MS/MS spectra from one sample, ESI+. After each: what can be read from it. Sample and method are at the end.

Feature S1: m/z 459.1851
++ 10 to 50%: m/z 136.0622, 152.0569, 199.1813 [C11H23N2O+], 217.0820 [C8H13N2O5+], 231.1707 [C11H23N2O3+], 245.1132 [C10H17N2O5+], 459.1848 [precursor]
+++ over 50%: m/z 70.0655 [C4H8N+], 86.0965 [C5H12N+], 234.1083 [C8H16N3O5+]
What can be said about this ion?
C20H28N4NaO7+; most likely C20H28N4O7 as [M+Na]+. No structure assigned. Class: Polypeptides. Another ion of the same compound would help confirm this. RT 1.5 min.

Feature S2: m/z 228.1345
+ up to 10%: m/z 85.0398 [C3H5N2O+ (C7H13NO2 lost)], 113.0348 [C4H5N2O2+ (C6H13NO lost)], 113.1075 [C6H13N2+ (C4H5NO3 lost)]
++ 10 to 50%: m/z 70.0654 [C4H8N+ (C6H10N2O3 lost)], 169.0974 [C8H13N2O2+ (C2H5NO lost)], 212.1117
+++ over 50%: m/z 141.1027 [C7H13N2O+ (C3H5NO2 lost)], 211.1082 [C10H15N2O3+ (NH3 lost)]
What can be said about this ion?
C10H18N3O3+; most likely C10H17N3O3 as [M+H]+. No structure assigned. Class: Carboxylic acids and derivatives. RT 1.6 min.
Candidates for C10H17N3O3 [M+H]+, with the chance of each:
- Cordycedipeptide A, CCC(C)C1NC(=O)C(CC(N)=O)NC1=O (0.39)
- CC(C)CC1NC(=O)C(CC(N)=O)NC1=O (0.20)
- other (0.41)

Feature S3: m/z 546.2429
+ up to 10%: m/z 102.0551 [C4H8NO2+], 148.0609 [C5H10NO4+], 314.1342 [C13H20N3O6+]
++ 10 to 50%: m/z 157.0972 [C7H13N2O2+], 185.0926 [C8H13N2O3+], 187.1082 [C8H15N2O3+], 235.0927 [C8H15N2O6+], 333.1488
+++ over 50%: m/z 70.0654 [C4H8N+], 332.1454 [C13H22N3O7+]
Which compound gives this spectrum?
C22H36N5O11+; most likely C22H35N5O11 as [M+H]+. No structure assigned. Class: Polypeptides. RT 1.6 min.
Candidates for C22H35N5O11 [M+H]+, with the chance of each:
- CC(C)C(NC(=O)C(N)CC(=O)O)C(=O)N1CCCC1C(=O)NC(CO)C(=O)NC(CCC(=O)O)C(=O)O (in silico) (0.22)
- other (0.78)

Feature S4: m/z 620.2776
++ 10 to 50%: m/z 84.0445 [C4H6NO+], 130.0503 [C5H8NO3+], 187.1448 [C9H19N2O2+], 231.0978 [C9H15N2O5+], 241.0821 [C10H13N2O5+]
+++ over 50%: m/z 86.0966 [C5H12N+], 102.0551 [C4H8NO2+], 148.0608 [C5H10NO4+], 197.1292 [C10H17N2O2+], 259.0926 [C10H15N2O6+]
Which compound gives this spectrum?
C25H42N5O13+; most likely C25H41N5O13 as [M+H]+. No structure assigned. Class: Polypeptides. RT 1.6 min.
Candidates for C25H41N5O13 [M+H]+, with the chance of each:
- CC(C)CC(N)C(=O)NC(C(=O)NC(CCC(=O)O)C(=O)NC(CCC(=O)O)C(=O)NC(CCC(=O)O)C(=O)O)C(C)O (in silico) (0.09)
- CCC(C)C(N)C(=O)NC(C(=O)NC(CCC(=O)O)C(=O)NC(CCC(=O)O)C(=O)NC(CCC(=O)O)C(=O)O)C(C)O (in silico) (0.04)
- other (0.87)

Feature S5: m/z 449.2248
+ up to 10%: m/z 87.0999, 171.0768 [C7H11N2O3+], 199.0720 [C8H11N2O4+], 312.1553 [C14H22N3O5+ (C4H11NO4 lost)]
++ 10 to 50%: m/z 120.0658 [C4H10NO3+], 233.1499 [C10H21N2O4+]
+++ over 50%: m/z 86.0965 [C5H12N+]
What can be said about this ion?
C18H33N4O9+; most likely C18H32N4O9 as [M+H]+. No structure assigned. Class: Polypeptides. RT 1.6 min.
Candidates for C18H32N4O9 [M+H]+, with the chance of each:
- CCC(C)C(NC(=O)C(CO)NC(=O)C(N)CCC(=O)O)C(=O)NC(C(=O)O)C(C)O (in silico) (0.09)
- CC(C)CC(NC(=O)C(CO)NC(=O)C(N)CCC(=O)O)C(=O)NC(C(=O)O)C(C)O (in silico) (0.03)
- other (0.88)

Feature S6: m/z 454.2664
+ up to 10%: m/z 84.0808 [C5H10N+], 169.1335 [C9H17N2O+]
++ 10 to 50%: m/z 129.1026 [C6H13N2O+], 216.1426, 240.1345 [C11H18N3O3+], 454.2664 [precursor]
+++ over 50%: m/z 70.0654 [C4H8N+], 215.1392 [C10H19N2O3+]
Annotation?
Composition C21H36N5O6+; not identified further. Class: Polypeptides. RT 1.6 min.

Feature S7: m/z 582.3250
+ up to 10%: m/z 84.0445 [C4H6NO+], 129.0662 [C5H9N2O2+], 130.1060, 240.1342 [C11H18N3O3+], 582.3249 [precursor]
++ 10 to 50%: m/z 70.0654 [C4H8N+], 84.0809 [C5H10N+], 215.1391 [C10H19N2O3+]
+++ over 50%: m/z 129.1026 [C6H13N2O+]
What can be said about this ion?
Composition C26H44N7O8+; not identified further. Class: Polypeptides. RT 1.6 min.

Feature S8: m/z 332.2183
+ up to 10%: m/z 87.0999, 120.0657 [C4H10NO3+], 186.1687, 201.1239 [C9H17N2O3+ (C6H13NO2 lost)], 214.1634, 219.1342 [C9H19N2O4+ (C6H11NO lost)]
++ 10 to 50%: m/z 72.0811 [C4H10N+], 213.1601 [C11H21N2O2+ (C4H9NO3 lost)]
+++ over 50%: m/z 86.0965 [C5H12N+], 185.1653 [C10H21N2O+ (C5H9NO4 lost)]
What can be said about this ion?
C15H30N3O5+; most likely C15H29N3O5 as [M+H]+. No structure assigned. RT 1.6 min.
Candidates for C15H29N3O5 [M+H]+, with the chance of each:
- Leu-Val-Thr, CC(C)CC(N)C(=O)NC(C(=O)NC(C(=O)O)C(C)O)C(C)C (0.09)
- Ile-Val-Thr, CCC(C)C(N)C(=O)NC(C(=O)NC(C(=O)O)C(C)O)C(C)C (0.03)
- other (0.88)

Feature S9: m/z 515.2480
+ up to 10%: m/z 141.1026 [C7H13N2O+], 169.0973 [C8H13N2O2+], 205.0823 [C7H13N2O5+]
++ 10 to 50%: m/z 72.0810 [C4H10N+], 127.0869 [C6H11N2O+], 155.0816 [C7H11N2O2+], 186.1242 [C8H16N3O2+], 303.1381
+++ over 50%: m/z 70.0654 [C4H8N+], 302.1347 [C12H20N3O6+]
Best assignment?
C21H35N6O9+; most likely C21H34N6O9 as [M+H]+. No structure assigned. Class: Carboxylic acids and derivatives. RT 1.6 min.
Candidates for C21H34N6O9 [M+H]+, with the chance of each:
- CC(C)C(NC(=O)C(N)CC(N)=O)C(=O)N1CCCC1C(=O)NCC(=O)NC(CCC(=O)O)C(=O)O (in silico) (0.21)
- other (0.79)

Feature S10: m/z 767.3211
++ 10 to 50%: m/z 84.0445 [C4H6NO+], 130.0502 [C5H8NO3+], 147.0768 [C5H11N2O3+], 165.1025 [C9H13N2O+], 189.0877 [C7H13N2O4+], 217.0819 [C8H13N2O5+], 258.1083 [C10H16N3O5+], 259.1079 [C14H15N2O3+], 276.1344 [C14H18N3O3+]
+++ over 50%: m/z 120.0811 [C8H10N+]
What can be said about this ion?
Composition C32H47N8O14+; not identified further. Class: Polypeptides. RT 1.7 min.

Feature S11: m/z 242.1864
+ up to 10%: m/z 129.1025 [C6H13N2O+ (C6H11NO lost)], 169.0975 [C8H13N2O2+ (C4H11N lost)]
++ 10 to 50%: m/z 70.0654 [C4H8N+ (C8H16N2O2 lost)], 84.0809 [C5H10N+ (C7H14N2O2 lost)], 86.0965 [C5H12N+ (C7H12N2O2 lost)], 141.1026 [C7H13N2O+ (C5H11NO lost)], 197.1658 [C11H21N2O+ (CH3NO lost)], 226.1635
+++ over 50%: m/z 225.1598 [C12H21N2O2+ (NH3 lost)], 242.1863 [precursor]
Best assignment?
C12H24N3O2+; most likely C12H23N3O2 as [M+H]+. No structure assigned. RT 1.7 min.
Candidates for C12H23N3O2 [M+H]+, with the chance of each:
- 3-(4-aminobutyl)-6-(2-methylpropyl)piperazine-2,5-dione, CC(C)CC1NC(=O)C(CCCCN)NC1=O (0.40)
- 3-(4-aminobutyl)-6-[(2S)-butan-2-yl]piperazine-2,5-dione, CCC(C)C1NC(=O)C(CCCCN)NC1=O (in silico) (0.10)
- other (0.50)

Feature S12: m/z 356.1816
+ up to 10%: m/z 114.0551 [C5H8NO2+]
++ 10 to 50%: m/z 84.0809 [C5H10N+], 86.0965 [C5H12N+], 130.0866 [C6H12NO2+], 183.1132 [C9H15N2O2+ (C7H11NO4 lost)], 211.1077 [C10H15N2O3+ (C6H11NO3 lost)], 239.1026 [C11H15N2O4+ (C5H11NO2 lost)], 259.1289 [C11H19N2O5+ (C5H7NO lost)], 356.1813 [precursor]
+++ over 50%: m/z 70.0654 [C4H8N+]
Identity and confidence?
C16H26N3O6+; most likely C16H25N3O6 as [M+H]+. No structure assigned. RT 1.7 min.

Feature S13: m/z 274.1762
+ up to 10%: m/z 70.0654 [C4H8N+], 84.0809 [C5H10N+ (C7H14N2O4 lost)], 86.0965 [C5H12N+ (C7H12N2O4 lost)], 118.0865 [C5H12NO2+ (C7H12N2O2 lost)], 130.1060
++ 10 to 50%: m/z 72.0811 [C4H10N+], 157.0972 [C7H13N2O2+ (C5H11NO2 lost)]
+++ over 50%: m/z 129.1025 [C6H13N2O+ (C6H11NO3 lost)]
Which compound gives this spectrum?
C12H24N3O4+; most likely C12H23N3O4 as [M+H]+. No structure assigned. RT 1.7 min.
Candidates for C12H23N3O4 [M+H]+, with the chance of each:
- Gly-Val-Val, CC(C)C(NC(=O)C(NC(=O)CN)C(C)C)C(=O)O (0.45)
- Val-Gly-Val, CC(C)C(N)C(=O)NCC(=O)NC(C(=O)O)C(C)C (0.05)
- other (0.50)

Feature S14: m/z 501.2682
+ up to 10%: m/z 75.0556 [C2H7N2O+], 86.0965 [C5H12N+], 153.1023 [C8H13N2O+], 199.1089 [C9H15N2O3+], 203.1032 [C8H15N2O4+]
++ 10 to 50%: m/z 186.0877 [C7H12N3O3+], 216.1423, 316.1876 [C14H26N3O5+ (C7H11N3O3 lost)]
+++ over 50%: m/z 70.0655 [C4H8N+], 215.1392 [C10H19N2O3+]
Which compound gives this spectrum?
C21H37N6O8+; most likely C21H36N6O8 as [M+H]+. No structure assigned. Class: Carboxylic acids and derivatives. RT 1.7 min.
Candidates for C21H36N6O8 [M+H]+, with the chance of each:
- CC(C)C(NC(=O)C1CCCN1C(=O)C(NC(=O)C(CCC(N)=O)NC(=O)CN)C(C)O)C(=O)O (in silico) (0.20)
- other (0.80)

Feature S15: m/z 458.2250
+ up to 10%: m/z 86.0966 [C5H12N+], 116.0709 [C5H10NO2+], 129.1025 [C6H13N2O+]
++ 10 to 50%: m/z 133.0613 [C4H9N2O3+], 201.1242 [C9H17N2O3+], 213.0871 [C9H13N2O4+], 231.1172
+++ over 50%: m/z 70.0654 [C4H8N+], 230.1136 [C9H16N3O4+]
Best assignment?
Composition C19H32N5O8+; not identified further. Class: Polypeptides. RT 1.8 min.

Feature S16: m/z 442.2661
+ up to 10%: m/z 133.0611 [C4H9N2O3+], 185.1652 [C10H21N2O+], 231.1174
++ 10 to 50%: m/z 86.0965 [C5H12N+], 213.0872 [C9H13N2O4+]
+++ over 50%: m/z 70.0654 [C4H8N+], 230.1136 [C9H16N3O4+]
Annotation?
C20H36N5O6+; most likely C20H35N5O6 as [M+H]+. No structure assigned. RT 1.8 min.
Candidates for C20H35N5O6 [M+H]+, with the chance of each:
- CC(C)CC(N)C(=O)NC(C(=O)N1CCCC1C(=O)NC(CC(N)=O)C(=O)O)C(C)C (in silico) (0.07)
- CCC(C)C(N)C(=O)NC(C(=O)N1CCCC1C(=O)NC(CC(N)=O)C(=O)O)C(C)C (in silico) (0.04)
- other (0.89)

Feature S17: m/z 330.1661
+ up to 10%: m/z 56.0500 [C3H6N+], 86.0965 [C5H12N+], 184.1168, 312.1555 [C14H22N3O5+ (H2O lost)]
++ 10 to 50%: m/z 72.0810 [C4H10N+], 74.0603 [C3H8NO+], 84.0446 [C4H6NO+], 102.0551 [C4H8NO2+], 183.1133 [C9H15N2O2+ (C5H9NO4 lost)]
+++ over 50%: m/z 120.0658 [C4H10NO3+]
Best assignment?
Composition C14H24N3O6+; not identified further. RT 1.8 min.

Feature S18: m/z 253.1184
+ up to 10%: m/z 235.1079 [C12H15N2O3+ (H2O lost)]
++ 10 to 50%: m/z 167.0897, 207.1131 [C11H15N2O2+ (CH2O2 lost)], 253.1183 [precursor]
+++ over 50%: m/z 60.0448 [C2H6NO+ (C10H11NO3 lost)], 120.0810 [C8H10N+ phenylalanine immonium], 166.0864 [C9H12NO2+ (C3H5NO2 lost)]
What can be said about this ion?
Neutral formula C12H16N2O4 ([M+H]+); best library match Ser-phe, SMILES NC(CO)C(=O)NC(Cc1ccccc1)C(=O)O. RT 1.8 min.

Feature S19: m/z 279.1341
+ up to 10%: m/z 84.0809 [C5H10N+ (C9H9NO4 lost)], 86.0965 [C5H12N+ (C9H7NO4 lost)], 117.0741, 119.0494 [C8H7O+ (C6H12N2O3 lost)], 129.1026, 137.0794
++ 10 to 50%: m/z 70.0654 [C4H8N+ pyrrolinium (proline/pyrrolidine immonium)], 279.1342 [precursor]
+++ over 50%: m/z 116.0708 [C5H10NO2+ (C9H9NO2 lost)], 136.0762 [C8H10NO+ tyrosine immonium]
What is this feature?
[M+H]+, C14H18N2O4, NC(Cc1ccc(O)cc1)C(=O)N1CCCC1C(=O)O, tyrosyl-proline [level 2]. RT 1.8 min.

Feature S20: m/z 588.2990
++ 10 to 50%: m/z 60.0448 [C2H6NO+], 70.0654 [C4H8N+], 74.0603 [C3H8NO+], 268.0929 [C11H14N3O5+], 286.1226, 303.1300, 384.1880
+++ over 50%: m/z 187.1082 [C8H15N2O3+], 202.0828 [C7H12N3O4+], 285.1194
Identity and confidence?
C24H42N7O10+; most likely C24H41N7O10 as [M+H]+. No structure assigned. Class: Carboxylic acids and derivatives. RT 1.8 min.

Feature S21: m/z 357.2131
+ up to 10%: m/z 72.0811 [C4H10N+], 102.0551 [C4H8NO2+], 116.0708 [C5H10NO2+], 225.1232 [C11H17N2O3+ (C5H12N2O2 lost)]
++ 10 to 50%: m/z 70.0655 [C4H8N+], 84.0809 [C5H10N+], 129.1025 [C6H13N2O+], 131.1182 [C6H15N2O+], 242.1504 [C11H20N3O3+ (C5H9NO2 lost)]
+++ over 50%: m/z 86.0966 [C5H12N+]
Best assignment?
C16H29N4O5+; most likely C16H28N4O5 as [M+H]+. No structure assigned. RT 1.8 min.
Candidates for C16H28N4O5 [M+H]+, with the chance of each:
- Ile-Gln-Pro, CCC(C)C(N)C(=O)NC(CCC(N)=O)C(=O)N1CCCC1C(=O)O (0.29)
- Leu-Gln-Pro, CC(C)CC(N)C(=O)NC(CCC(N)=O)C(=O)N1CCCC1C(=O)O (0.06)
- other (0.65)

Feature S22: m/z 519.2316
++ 10 to 50%: m/z 130.0503 [C5H8NO3+], 148.0607 [C5H10NO4+], 225.1235 [C11H17N2O3+], 241.0819 [C10H13N2O5+]
+++ over 50%: m/z 84.0445 [C4H6NO+], 86.0965 [C5H12N+], 102.0551 [C4H8NO2+], 197.1291 [C10H17N2O2+], 215.1391 [C10H19N2O3+], 259.0925 [C10H15N2O6+]
Identity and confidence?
C21H35N4O11+; most likely C21H34N4O11 as [M+H]+. No structure assigned. Class: Polypeptides. RT 1.9 min.
Candidates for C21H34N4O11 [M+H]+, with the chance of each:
- CC(C)CC(NC(=O)C(N)CCC(=O)O)C(=O)NC(CCC(=O)O)C(=O)NC(CCC(=O)O)C(=O)O (in silico) (0.15)
- other (0.85)

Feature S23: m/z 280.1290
++ 10 to 50%: m/z 86.0965 [C5H12N+ (C8H6N2O4 lost)], 87.0554 [C3H7N2O+ (C10H11NO3 lost)], 91.0541 [C7H7+ benzyl/tropylium], 120.0811 [C8H10N+ phenylalanine immonium], 166.0865 [C9H12NO2+ (C4H6N2O2 lost)], 221.0922 [C11H13N2O3+ (C2H5NO lost)], 263.1026 [C13H15N2O4+ (NH3 lost)]
+++ over 50%: m/z 175.0869 [C10H11N2O+ (C3H7NO3 lost)], 200.0713 [C12H10NO2+ (CH8N2O2 lost)], 246.0761
Best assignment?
[M+H]+ of asparaginyl-phenylalanine (C13H17N3O4); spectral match. NC(=O)CC(N)C(=O)NC(Cc1ccccc1)C(=O)O. RT 1.9 min.

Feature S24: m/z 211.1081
++ 10 to 50%: m/z 70.0654 [C4H8N+ (C6H7NO3 lost)], 84.9598, 85.0398 [C3H5N2O+ (C7H10O2 lost)], 113.1076 [C6H13N2+ (C4H2O3 lost)], 143.9972, 147.9695, 169.0974 [C8H13N2O2+ (C2H2O lost)], 211.1080 [precursor]
+++ over 50%: m/z 141.1027 [C7H13N2O+ (C3H2O2 lost)], 171.1131
Annotation?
Composition C10H15N2O3+; not identified further. Another ion of the same compound would help confirm this. RT 1.9 min.

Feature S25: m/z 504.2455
+ up to 10%: m/z 227.1030 [C10H15N2O4+], 245.1329
++ 10 to 50%: m/z 147.0767 [C5H11N2O3+], 233.1283 [C13H17N2O2+]
+++ over 50%: m/z 70.0654 [C4H8N+], 244.1293 [C10H18N3O4+]
What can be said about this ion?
Composition C24H34N5O7+; not identified further. Class: Polypeptides. RT 1.9 min.

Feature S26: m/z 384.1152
++ 10 to 50%: m/z 136.0623 [C5H6N5+ protonated adenine], 162.0776 [C7H8N5+], 253.0767
+++ over 50%: m/z 252.0729 [C9H10N5O4+ (C5H8O4 lost)]
Annotation?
Putatively S-N6-succinyladenosine (C14H17N5O8, [M+H]+): O=C(O)CC(Nc1ncnc2c1ncn2C1OC(CO)C(O)C1O)C(=O)O. Class: Purine nucleosides. RT 1.9 min.

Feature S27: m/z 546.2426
+ up to 10%: m/z 199.0719 [C8H11N2O4+], 204.1067, 227.0663 [C9H11N2O5+]
++ 10 to 50%: m/z 72.0811 [C4H10N+], 245.0768 [C9H13N2O6+]
+++ over 50%: m/z 70.0655 [C4H8N+], 203.1033 [C8H15N2O4+]
Which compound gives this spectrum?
Composition C22H36N5O11+; not identified further. Class: Polypeptides. RT 1.9 min.

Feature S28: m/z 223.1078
+ up to 10%: m/z 113.9639, 121.0843, 141.9589, 159.9692, 167.0897, 223.1077 [precursor]
++ 10 to 50%: m/z 177.1025 [C10H13N2O+ (CH2O2 lost)]
+++ over 50%: m/z 120.0810 [C8H10N+ phenylalanine immonium], 166.0864 [C9H12NO2+ (C2H3NO lost)]
Best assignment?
Level 2: Glycyl-L-phenylalanine | C11H14N2O3 | [M+H]+ | NCC(=O)NC(Cc1ccccc1)C(=O)O. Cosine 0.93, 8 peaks. RT 2.0 min.

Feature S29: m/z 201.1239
+ up to 10%: m/z 102.0915 [C5H12NO+ (C4H5NO2 lost)], 118.0523, 132.0498, 156.1017 [C8H14NO2+ (CH3NO lost)]
++ 10 to 50%: m/z 60.0448 [C2H6NO+ (C7H11NO2 lost)], 128.1074 [C7H14NO+ (C2H3NO2 lost)], 155.0656
+++ over 50%: m/z 86.0966 [C5H12N+ (C4H5NO3 lost)], 173.1288 [C8H17N2O2+ (CO lost)], 201.1241 [precursor]
Best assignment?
Composition C9H17N2O3+; not identified further. RT 2.0 min.
Candidates, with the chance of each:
- CC(C)CC1N=C(O)C(CO)N=C1O as [M+H]+ (0.07)
- Cyclo-(Ile-Ser), CCC(C)C1NC(=O)C(CO)NC1=O as [M+H]+ (0.07)
- Ser-Ile, CCC(C)C(NC(=O)C(N)CO)C(=O)O as [M+H-H2O]+ (0.04)
- other (0.82)

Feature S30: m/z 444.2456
+ up to 10%: m/z 86.0965 [C5H12N+], 130.0503 [C5H8NO3+], 227.1028 [C10H15N2O4+]
++ 10 to 50%: m/z 70.0654 [C4H8N+], 147.0768 [C5H11N2O3+], 173.1290 [C8H17N2O2+], 245.1329
+++ over 50%: m/z 244.1293 [C10H18N3O4+]
Identity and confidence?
C19H34N5O7+; most likely C19H33N5O7 as [M+H]+. No structure assigned. RT 2.0 min.

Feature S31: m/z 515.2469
+ up to 10%: m/z 72.0811 [C4H10N+], 205.0826 [C7H13N2O5+], 303.1378
++ 10 to 50%: m/z 155.0819 [C7H11N2O2+], 186.1246 [C8H16N3O2+]
+++ over 50%: m/z 70.0655 [C4H8N+], 302.1347 [C12H20N3O6+]
What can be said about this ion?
C21H35N6O9+; most likely C21H34N6O9 as [M+H]+. No structure assigned. Class: Carboxylic acids and derivatives. RT 2.1 min.
Candidates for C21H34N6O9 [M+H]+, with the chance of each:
- CC(C)C(NC(=O)C(N)CC(N)=O)C(=O)N1CCCC1C(=O)NCC(=O)NC(CCC(=O)O)C(=O)O (in silico) (0.21)
- other (0.79)

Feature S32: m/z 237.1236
+ up to 10%: m/z 121.0844, 191.1184 [C11H15N2O+ (CH2O2 lost)], 237.1237 [precursor]
++ 10 to 50%: m/z 167.0899
+++ over 50%: m/z 120.0811 [C8H10N+ (C4H7NO3 lost)], 166.0865 [C9H12NO2+ (C3H5NO lost)]
What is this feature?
C12H17N2O3+; most likely C12H16N2O3 as [M+H]+. No structure assigned. RT 2.1 min.
Candidates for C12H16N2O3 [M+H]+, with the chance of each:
- Ala-phe, CC(N)C(=O)NC(Cc1ccccc1)C(=O)O (0.30)
- other (0.70)

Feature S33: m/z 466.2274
+ up to 10%: m/z 70.0655 [C4H8N+], 110.0716 [C5H8N3+], 138.0526 [C5H9NNaO2+], 376.6793, 391.1942, 449.2010 [C19H30N4NaO7+ (NH3 lost)]
++ 10 to 50%: m/z 241.1163 [C9H18N2NaO4+], 338.1689, 421.2068 [C18H30N4NaO6+ (CH3NO lost)]
+++ over 50%: m/z 466.2274 [precursor]
Which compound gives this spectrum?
C19H33N5NaO7+; most likely C19H33N5O7 as [M+Na]+. No structure assigned. RT 2.1 min.

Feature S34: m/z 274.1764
+ up to 10%: m/z 70.0655 [C4H8N+], 73.0844, 86.0966 [C5H12N+ (C7H12N2O4 lost)]
++ 10 to 50%: m/z 84.0810 [C5H10N+ (C7H14N2O4 lost)], 118.0864 [C5H12NO2+ (C7H12N2O2 lost)], 129.1025 [C6H13N2O+ (C6H11NO3 lost)], 157.0972 [C7H13N2O2+ (C5H11NO2 lost)], 175.1082 [C7H15N2O3+ (C5H9NO lost)]
+++ over 50%: m/z 72.0811 [C4H10N+]
Identity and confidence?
C12H24N3O4+; most likely C12H23N3O4 as [M+H]+. No structure assigned. RT 2.1 min.
Candidates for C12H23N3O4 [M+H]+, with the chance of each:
- Val-Gly-Val, CC(C)C(N)C(=O)NCC(=O)NC(C(=O)O)C(C)C (0.39)
- Gly-Val-Val, CC(C)C(NC(=O)C(NC(=O)CN)C(C)C)C(=O)O (0.04)
- other (0.57)

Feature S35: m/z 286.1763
+ up to 10%: m/z 286.1765 [precursor]
++ 10 to 50%: m/z 72.0811 [C4H10N+], 86.0965 [C5H12N+], 127.0869 [C6H11N2O+ (C7H13NO3 lost)], 143.1182 [C7H15N2O+ (C6H9NO3 lost)], 155.0816 [C7H11N2O2+ (C6H13NO2 lost)], 171.1129 [C8H15N2O2+ (C5H9NO2 lost)], 229.1548 [C11H21N2O3+ (C2H3NO lost)]
+++ over 50%: m/z 70.0654 [C4H8N+], 116.0709 [C5H10NO2+ (C8H14N2O2 lost)]
What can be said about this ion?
C13H24N3O4+; most likely C13H23N3O4 as [M+H]+. No structure assigned. Class: Carboxylic acids and derivatives. RT 2.1 min.
Candidates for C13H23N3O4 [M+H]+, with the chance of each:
- Ala-Val-Pro, CC(N)C(=O)NC(C(=O)N1CCCC1C(=O)O)C(C)C (0.51)
- Val-Ala-Pro, CC(NC(=O)C(N)C(C)C)C(=O)N1CCCC1C(=O)O (0.04)
- CC(C)CC(N)C(=O)NCC(=O)N1CCCC1C(=O)O (0.04)
- other (0.41)

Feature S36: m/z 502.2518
+ up to 10%: m/z 188.1116, 199.0721 [C8H11N2O4+], 217.0826 [C8H13N2O5+], 298.1406 [C13H20N3O5+]
++ 10 to 50%: m/z 70.0655 [C4H8N+], 72.0811 [C4H10N+]
+++ over 50%: m/z 187.1083 [C8H15N2O3+]
Annotation?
C21H36N5O9+; most likely C21H35N5O9 as [M+H]+. No structure assigned. RT 2.1 min.

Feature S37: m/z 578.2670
++ 10 to 50%: m/z 60.0449 [C2H6NO+], 84.0446 [C4H6NO+], 102.0552 [C4H8NO2+], 195.0773 [C9H11N2O3+], 201.1240 [C9H17N2O3+], 231.0977 [C9H15N2O5+], 241.0820 [C10H13N2O5+], 328.1139 [C13H18N3O7+]
+++ over 50%: m/z 86.0966 [C5H12N+], 173.1288 [C8H17N2O2+]
Annotation?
C23H40N5O12+; most likely C23H39N5O12 as [M+H]+. No structure assigned. RT 2.1 min.
Candidates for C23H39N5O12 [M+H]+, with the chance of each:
- CCC(C)C(NC(=O)C(CO)NC(=O)C(CCC(=O)O)NC(=O)C(N)CCC(=O)O)C(=O)NC(C(=O)O)C(C)O (in silico) (0.10)
- other (0.90)

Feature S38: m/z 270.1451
+ up to 10%: m/z 138.0918 [C8H12NO+ (C4H8N2O3 lost)], 155.1182 [C8H15N2O+ (C4H5NO3 lost)], 184.1168, 211.1082 [C10H15N2O3+ (C2H5NO lost)], 230.1220
++ 10 to 50%: m/z 72.0811 [C4H10N+ (C8H10N2O4 lost)], 84.0445 [C4H6NO+ (C8H14N2O3 lost)], 118.0865 [C5H12NO2+ (C7H8N2O2 lost)]
+++ over 50%: m/z 183.1133 [C9H15N2O2+ (C3H5NO2 lost)], 229.1185 [C10H17N2O4+ (C2H3N lost)]
Annotation?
Best ion formula, uncertain: C12H20N3O4+. RT 2.2 min.

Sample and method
Organism or sample type: Staphylococcus aureus
Instrument: Q Exactive
Preparation in this study: Culture supernatants sampled every 30 min up to 210 min; reverse phase C18 LC-MS/MS, positive electrospray, Q Exactive.
Method: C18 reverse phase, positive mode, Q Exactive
Medium: RPMI + 10% LB
Material: culture supernatant
Time: 030 min
Dataset: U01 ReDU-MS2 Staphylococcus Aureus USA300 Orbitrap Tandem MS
